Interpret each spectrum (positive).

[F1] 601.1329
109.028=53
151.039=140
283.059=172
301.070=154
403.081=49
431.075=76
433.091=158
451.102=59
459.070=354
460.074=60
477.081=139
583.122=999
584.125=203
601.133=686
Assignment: Ion formula C32H25O12+; adduct and structure open. It comes off at 5.3 min.
Peak formulas, by exact mass: 109.028 C6H5O2+; 151.039 C8H7O3+; 283.059 C16H11O5+; 301.070 C16H13O6+; 403.081 C23H15O7+ loss of C9H10O5; 431.075 C24H15O8+ loss of C8H10O4; 433.091 C24H17O8+ loss of C8H8O4; 451.102 C24H19O9+ loss of C8H6O3; 459.070 C25H15O9+ loss of C7H10O3; 477.081 C25H17O10+ loss of C7H8O2; 583.122 C32H23O11+ loss of H2O; 601.133 C32H25O12+ (precursor)

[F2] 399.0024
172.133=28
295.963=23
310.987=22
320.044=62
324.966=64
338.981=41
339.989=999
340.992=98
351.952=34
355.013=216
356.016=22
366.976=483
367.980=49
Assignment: C17H13Cl2O7+; most likely C17H12Cl2O7 as [M+H]+. No structure assigned. It comes off at 5.5 min.
Peak formulas, by exact mass: 324.966 C14H7Cl2O5+ loss of C3H6O2; 338.981 C15H9Cl2O5+ loss of C2H4O2; 339.989 C15H10Cl2O5+•; 355.013 C16H13Cl2O5+ loss of CO2; 366.976 C16H9Cl2O6+ loss of CH4O
Structure candidates for C17H12Cl2O7 [M+H]+, most likely first: Geodin, COC(=O)C1=CC(=O)C=C(OC)C12Oc1c(Cl)c(C)c(Cl)c(O)c1C2=O: 0.27; COC(=O)C1=CC(=O)C=C(C)C12Oc1c(Cl)c(OC)c(Cl)c(O)c1C2=O (in silico): 0.04; none of these: 0.69

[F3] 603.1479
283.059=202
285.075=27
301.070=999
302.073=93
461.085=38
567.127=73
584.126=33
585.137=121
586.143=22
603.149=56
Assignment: Ion formula C32H27O12+; adduct and structure open. It comes off at 5.5 min.
Peak formulas, by exact mass: 283.059 C16H11O5+; 301.070 C16H13O6+; 567.127 C32H23O10+ loss of 2 H2O; 585.137 C32H25O11+ loss of H2O; 603.149 C32H27O12+ (precursor)

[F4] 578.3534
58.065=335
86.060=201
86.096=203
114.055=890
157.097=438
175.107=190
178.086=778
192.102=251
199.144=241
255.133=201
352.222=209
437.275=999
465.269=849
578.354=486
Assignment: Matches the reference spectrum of destruxin A. Formula C29H47N5O7, ion [M+H]+, structure C=CCC1OC(=O)CCNC(=O)C(C)N(C)C(=O)C(C(C)C)N(C)C(=O)C(C(C)CC)NC(=O)C2CCCN2C1=O. Isomers are not excluded. It comes off at 5.0 min.
Peak formulas, by exact mass: 58.065 C3H8N+; 86.060 C4H8NO+; 86.096 C5H12N+; 114.055 C5H8NO2+; 157.097 C7H13N2O2+; 175.107 C7H15N2O3+; 178.086 C10H12NO2+; 199.144 C10H19N2O2+; 255.133 C12H19N2O4+; 352.222 C18H30N3O4+; 437.275 C22H37N4O5+ loss of C7H11NO2; 465.269 C23H37N4O6+ loss of C6H11NO; 578.354 C29H48N5O7+ (precursor)

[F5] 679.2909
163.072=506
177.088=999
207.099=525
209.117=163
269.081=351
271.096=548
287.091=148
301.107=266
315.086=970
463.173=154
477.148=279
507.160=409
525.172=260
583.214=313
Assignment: No annotation. It comes off at 5.6 min.

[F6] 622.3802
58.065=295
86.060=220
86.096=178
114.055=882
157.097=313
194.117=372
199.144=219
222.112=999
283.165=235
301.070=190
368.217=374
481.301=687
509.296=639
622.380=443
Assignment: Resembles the [M+H]+ spectrum of destruxin A (C=CCC1OC(=O)CCNC(=O)C(C)N(C)C(=O)C(C(C)C)N(C)C(=O)C(C(C)CC)NC(=O)C2CCCN2C1=O, m/z 578.3548); the precursor differs by +C2H4O. (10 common, 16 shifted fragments) Likely C31H51N5O8, observed as [M+H]+. The link is tentative. It comes off at 5.0 min.
Peak formulas, by exact mass: 58.065 C3H8N+; 86.060 C4H8NO+; 86.096 C5H12N+; 114.055 C5H8NO2+; 157.097 C7H13N2O2+; 194.117 C11H16NO2+; 222.112 C12H16NO3+; 283.165 C14H23N2O4+; 368.217 C18H30N3O5+; 481.301 C24H41N4O6+ loss of C7H11NO2; 509.296 C25H41N4O7+ loss of C6H11NO; 622.380 C31H52N5O8+ (precursor)

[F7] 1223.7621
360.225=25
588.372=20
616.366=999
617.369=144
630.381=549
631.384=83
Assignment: Unknown. It comes off at 5.7 min.

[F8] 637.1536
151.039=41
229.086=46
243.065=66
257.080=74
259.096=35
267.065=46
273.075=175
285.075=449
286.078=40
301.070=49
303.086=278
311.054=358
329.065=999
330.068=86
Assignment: Best ion formula, uncertain: C32H29O14+. Another ion of the same compound would help confirm this. It comes off at 5.4 min.
Peak formulas, by exact mass: 151.039 C8H7O3+; 229.086 C14H13O3+; 243.065 C14H11O4+; 257.080 C15H13O4+; 267.065 C16H11O4+; 273.075 C15H13O5+; 285.075 C16H13O5+; 301.070 C16H13O6+; 303.086 C16H15O6+; 311.054 C17H11O6+; 329.065 C17H13O7+

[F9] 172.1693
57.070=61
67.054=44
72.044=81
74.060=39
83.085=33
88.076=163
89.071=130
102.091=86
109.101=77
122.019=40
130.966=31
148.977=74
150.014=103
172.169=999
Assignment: C10H22NO+; most likely C10H21NO as [M+H]+. No structure assigned. It comes off at 5.3 min.
Peak formulas, by exact mass: 57.070 C4H9+ loss of C6H13NO; 67.054 C5H7+ loss of C5H15NO; 72.044 C3H6NO+ loss of C7H16; 74.060 C3H8NO+ loss of C7H14; 83.085 C6H11+ loss of C4H11NO; 88.076 C4H10NO+ loss of C6H12; 102.091 C5H12NO+ loss of C5H10; 109.101 C8H13+ loss of C2H9NO; 172.169 C10H22NO+ (precursor)

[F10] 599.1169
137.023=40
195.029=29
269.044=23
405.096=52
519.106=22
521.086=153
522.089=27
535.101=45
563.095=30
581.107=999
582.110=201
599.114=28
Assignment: C32H23O12+; most likely C32H22O12 as [M+H]+. No structure assigned. It comes off at 5.7 min.
Peak formulas, by exact mass: 137.023 C7H5O3+; 405.096 C23H17O7+ loss of C9H6O5; 521.086 C30H17O9+ loss of C2H6O3; 535.101 C31H19O9+ loss of CH2O2 + H2O; 581.107 C32H21O11+ loss of H2O; 599.114 C32H23O12+ (precursor)

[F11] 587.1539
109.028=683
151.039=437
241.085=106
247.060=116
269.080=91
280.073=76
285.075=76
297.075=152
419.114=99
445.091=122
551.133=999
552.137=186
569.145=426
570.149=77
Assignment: C32H27O11+; most likely C32H26O11 as [M+H]+. No structure assigned. It comes off at 5.0 min.
Peak formulas, by exact mass: 109.028 C6H5O2+; 151.039 C8H7O3+; 241.085 C15H13O3+; 247.060 C13H11O5+; 269.080 C16H13O4+; 285.075 C16H13O5+; 297.075 C17H13O5+; 445.091 C25H17O8+ loss of C7H10O3; 551.133 C32H23O9+ loss of 2 H2O; 569.145 C32H25O10+ loss of H2O

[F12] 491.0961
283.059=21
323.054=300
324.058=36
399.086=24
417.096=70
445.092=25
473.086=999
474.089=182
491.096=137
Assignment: Ion formula C26H19O10+; adduct and structure open. It comes off at 5.8 min.
Peak formulas, by exact mass: 323.054 C18H11O6+ loss of C8H8O4; 417.096 C24H17O7+ loss of C2H2O3; 473.086 C26H17O9+ loss of H2O; 491.096 C26H19O10+ (precursor)

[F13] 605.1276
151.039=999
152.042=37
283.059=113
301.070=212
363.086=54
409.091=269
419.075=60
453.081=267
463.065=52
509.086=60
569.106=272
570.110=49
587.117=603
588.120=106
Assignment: Best ion formula, uncertain: C31H25O13+. It comes off at 5.1 min.
Peak formulas, by exact mass: 151.039 C8H7O3+; 283.059 C16H11O5+; 301.070 C16H13O6+; 363.086 C21H15O6+; 409.091 C22H17O8+ loss of C9H8O5; 419.075 C23H15O8+ loss of C8H10O5; 453.081 C23H17O10+ loss of C8H8O3; 463.065 C24H15O10+ loss of C7H10O3; 509.086 C29H17O9+ loss of C2H8O4; 569.106 C31H21O11+ loss of 2 H2O; 587.117 C31H23O12+ loss of H2O

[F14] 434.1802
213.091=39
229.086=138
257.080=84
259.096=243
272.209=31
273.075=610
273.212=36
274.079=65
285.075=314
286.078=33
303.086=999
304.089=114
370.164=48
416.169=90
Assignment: Ion formula C22H28NO8+; adduct and structure open. It comes off at 5.1 min.
Peak formulas, by exact mass: 229.086 C14H13O3+; 257.080 C15H13O4+ loss of C7H15NO4; 259.096 C15H15O4+ loss of C7H13NO4; 273.075 C15H13O5+ loss of C7H15NO3; 285.075 C16H13O5+ loss of C6H15NO3; 303.086 C16H15O6+ loss of C6H13NO2; 370.164 C21H24NO5+ loss of CH2O2 + H2O; 416.169 C22H26NO7+ loss of H2O

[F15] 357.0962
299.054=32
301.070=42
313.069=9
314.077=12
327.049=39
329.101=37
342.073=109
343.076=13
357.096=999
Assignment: Ion formula C19H17O7+; adduct and structure open. It comes off at 5.2 min.
Peak formulas, by exact mass: 299.054 C16H11O6+ loss of C3H6O; 301.070 C16H13O6+ loss of C3H4O; 313.069 C17H13O6+ loss of C2H4O; 314.077 C17H14O6+•; 327.049 C17H11O7+ loss of C2H6; 329.101 C18H17O6+ loss of CO; 342.073 C18H14O7+•; 357.096 C19H17O7+ (precursor)

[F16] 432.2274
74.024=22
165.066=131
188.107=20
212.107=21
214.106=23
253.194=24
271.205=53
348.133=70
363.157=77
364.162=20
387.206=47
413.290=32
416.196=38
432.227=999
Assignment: Formula C26H29N3O3, ion [M+H]+. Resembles 6-epi-stephacidin A (CC1(C)C=Cc2c(ccc3c4c([nH]c23)C(C)(C)C2CC35CCCN3C(=O)C2(C4)NC5=O)O1) but not peak for peak; possibly an isomer. It comes off at 5.0 min.
Peak formulas, by exact mass: 165.066 C8H9N2O2+; 188.107 C12H14NO+; 212.107 C14H14NO+; 348.133 C20H18N3O3+ loss of C6H12; 363.157 C21H21N3O3+•; 387.206 C25H27N2O2+ loss of CH3NO; 416.196 C25H26N3O3+ loss of CH4; 432.227 C26H30N3O3+ (precursor)

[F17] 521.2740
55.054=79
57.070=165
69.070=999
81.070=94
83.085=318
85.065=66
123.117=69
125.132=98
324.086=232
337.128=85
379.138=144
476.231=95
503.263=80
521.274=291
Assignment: Best ion formula, uncertain: C28H41O9+. It comes off at 5.4 min.
Peak formulas, by exact mass: 55.054 C4H7+; 57.070 C4H9+; 69.070 C5H9+; 81.070 C6H9+; 83.085 C6H11+; 85.065 C5H9O+; 123.117 C9H15+; 125.132 C9H17+; 337.128 C17H21O7+ loss of C11H20O2; 379.138 C19H23O8+ loss of C9H18O; 503.263 C28H39O8+ loss of H2O; 521.274 C28H41O9+ (precursor)

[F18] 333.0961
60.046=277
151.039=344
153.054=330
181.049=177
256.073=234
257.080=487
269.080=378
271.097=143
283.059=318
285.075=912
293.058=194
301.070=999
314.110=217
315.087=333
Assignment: C17H17O7+; most likely C17H16O7 as [M+H]+. No structure assigned. It comes off at 5.0 min.
Peak formulas, by exact mass: 151.039 C8H7O3+ loss of C9H10O4; 153.054 C8H9O3+ loss of C9H8O4; 181.049 C9H9O4+ loss of C8H8O3; 256.073 C15H12O4+•; 257.080 C15H13O4+ loss of C2H4O3; 269.080 C16H13O4+ loss of CH2O2 + H2O; 283.059 C16H11O5+ loss of CH6O2; 285.075 C16H13O5+ loss of CH4O2; 301.070 C16H13O6+ loss of CH4O

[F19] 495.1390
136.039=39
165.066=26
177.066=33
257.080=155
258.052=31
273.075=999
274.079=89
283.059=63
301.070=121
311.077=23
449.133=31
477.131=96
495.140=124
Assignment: The ion is best explained as C25H23N2O9+. It comes off at 5.1 min.
Peak formulas, by exact mass: 257.080 C15H13O4+; 273.075 C15H13O5+; 283.059 C16H11O5+; 301.070 C16H13O6+ loss of C9H10N2O3; 495.140 C25H23N2O9+ (precursor)

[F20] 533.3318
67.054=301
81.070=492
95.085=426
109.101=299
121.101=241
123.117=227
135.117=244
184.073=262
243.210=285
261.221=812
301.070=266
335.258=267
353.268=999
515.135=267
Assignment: C27H49O10+; most likely C27H48O10 as [M+H]+. No structure assigned. It comes off at 5.2 min.
Peak formulas, by exact mass: 67.054 C5H7+; 81.070 C6H9+; 95.085 C7H11+; 109.101 C8H13+; 123.117 C9H15+; 135.117 C10H15+; 184.073 C9H12O4+•; 243.210 C18H27+; 261.221 C18H29O+; 335.258 C21H35O3+ loss of C6H14O7; 353.268 C21H37O4+ loss of C6H12O6

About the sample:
Source: Alternaria
Mass spectrometer: Q Exactive
Time: 3 weeks
Method: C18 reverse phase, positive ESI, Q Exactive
Extract: ethyl acetate
Material: fungal culture extract
Dataset: Chemical and Genetic Fungal Diversity
Keywords: LCMS, ALTERNARIA
